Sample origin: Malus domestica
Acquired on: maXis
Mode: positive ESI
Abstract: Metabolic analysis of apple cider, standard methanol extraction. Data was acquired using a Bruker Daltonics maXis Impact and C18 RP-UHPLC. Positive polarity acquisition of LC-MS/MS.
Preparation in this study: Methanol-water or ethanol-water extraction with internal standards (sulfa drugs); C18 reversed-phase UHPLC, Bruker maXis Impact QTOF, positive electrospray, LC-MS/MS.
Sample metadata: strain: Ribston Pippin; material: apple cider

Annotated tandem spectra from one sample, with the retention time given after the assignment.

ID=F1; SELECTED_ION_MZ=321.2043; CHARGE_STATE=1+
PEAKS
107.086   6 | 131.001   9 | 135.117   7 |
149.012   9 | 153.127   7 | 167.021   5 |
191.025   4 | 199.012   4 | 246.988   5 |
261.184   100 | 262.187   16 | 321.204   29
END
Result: C17H30NaO4+; most likely C17H30O4 as [M+Na]+. No structure assigned. tR 5.3 min.
Peak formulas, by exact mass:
- 321.204 = C17H30NaO4+ precursor
- 261.184 = C15H26NaO2+
- 153.127 = C10H17O+
- 135.117 = C10H15+
- 107.086 = C8H11+

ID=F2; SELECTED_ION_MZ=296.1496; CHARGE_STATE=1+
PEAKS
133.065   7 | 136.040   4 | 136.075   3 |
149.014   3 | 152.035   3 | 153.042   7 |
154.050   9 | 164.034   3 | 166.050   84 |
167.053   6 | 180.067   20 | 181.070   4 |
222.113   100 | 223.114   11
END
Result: C15H22NO5+; most likely C15H21NO5 as [M+H]+. No structure assigned. Likely class: Carboxylic acids and derivatives. tR 4.9 min.
Peak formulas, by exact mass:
- 222.113 = C12H16NO3+
- 180.067 = C9H10NO3+
- 166.050 = C8H8NO3+
- 154.050 = C7H8NO3+
- 133.065 = C9H9O+

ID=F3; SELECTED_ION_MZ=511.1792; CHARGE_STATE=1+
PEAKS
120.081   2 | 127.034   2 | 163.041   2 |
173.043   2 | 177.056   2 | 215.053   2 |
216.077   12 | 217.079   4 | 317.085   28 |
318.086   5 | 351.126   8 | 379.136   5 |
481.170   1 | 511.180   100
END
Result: C22H32NaO12+; most likely C22H32O12 as [M+Na]+. No structure assigned. Likely class: Organooxygen compounds. tR 3.5 min.
Peak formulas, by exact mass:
- 511.180 = C22H32NaO12+ precursor
- 481.170 = C21H30NaO11+
- 379.136 = C17H24NaO8+
- 351.126 = C12H24NaO10+
- 317.085 = C11H18NaO9+
- 215.053 = C7H12NaO6+
- 177.056 = C10H9O3+
- 173.043 = C5H10NaO5+

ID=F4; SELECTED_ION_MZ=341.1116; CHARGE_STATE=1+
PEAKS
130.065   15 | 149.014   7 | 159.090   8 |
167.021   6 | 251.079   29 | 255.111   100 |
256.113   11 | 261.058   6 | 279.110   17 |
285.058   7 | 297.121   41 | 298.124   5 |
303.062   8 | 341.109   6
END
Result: C16H18N2NaO5+; most likely C16H18N2O5 as [M+Na]+. No structure assigned. tR 4.2 min.
Chance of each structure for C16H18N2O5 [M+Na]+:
- 22% CCOC(=O)C(Cc1c[nH]c2ccccc12)NC(=O)CC(=O)O (in silico)
- 78% not listed
Peak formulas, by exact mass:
- 341.109 = C16H18N2NaO5+ precursor
- 297.121 = C15H18N2NaO3+
- 279.110 = C15H16N2NaO2+
- 255.111 = C13H16N2NaO2+
- 251.079 = C13H12N2NaO2+
- 159.090 = C8H12N2Na+
- 130.065 = C9H8N+

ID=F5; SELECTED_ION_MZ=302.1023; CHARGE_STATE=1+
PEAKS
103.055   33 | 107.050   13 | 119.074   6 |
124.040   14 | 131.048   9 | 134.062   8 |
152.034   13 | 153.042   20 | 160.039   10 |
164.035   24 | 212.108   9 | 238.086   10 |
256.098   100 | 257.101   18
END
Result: C16H16NO5+; most likely C16H15NO5 as [M+H]+. No structure assigned. Likely class: Carboxylic acids and derivatives. tR 4.0 min.
Chance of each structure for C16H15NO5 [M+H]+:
- 14% O=C(O)c1ccc(O)c(NC(Cc2ccccc2)C(=O)O)c1
- 86% not listed
Peak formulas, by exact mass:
- 256.098 = C15H14NO3+
- 238.086 = C15H12NO2+
- 212.108 = C14H14NO+
- 164.035 = C8H6NO3+
- 160.039 = C9H6NO2+
- 153.042 = C7H7NO3+•
- 152.034 = C7H6NO3+
- 124.040 = C6H6NO2+
- 107.050 = C7H7O+
- 103.055 = C8H7+

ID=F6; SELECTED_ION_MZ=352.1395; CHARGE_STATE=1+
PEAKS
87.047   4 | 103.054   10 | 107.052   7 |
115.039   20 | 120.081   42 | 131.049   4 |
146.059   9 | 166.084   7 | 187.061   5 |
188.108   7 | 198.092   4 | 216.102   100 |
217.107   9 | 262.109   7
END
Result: C17H22NO7+; most likely C17H21NO7 as [M+H]+. No structure assigned. Likely class: Carboxylic acids and derivatives. tR 3.8 min.
Peak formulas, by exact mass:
- 262.109 = C14H16NO4+
- 216.102 = C13H14NO2+
- 188.108 = C12H14NO+
- 187.061 = C8H11O5+
- 131.049 = C9H7O+
- 120.081 = C8H10N+
- 115.039 = C5H7O3+
- 103.054 = C8H7+
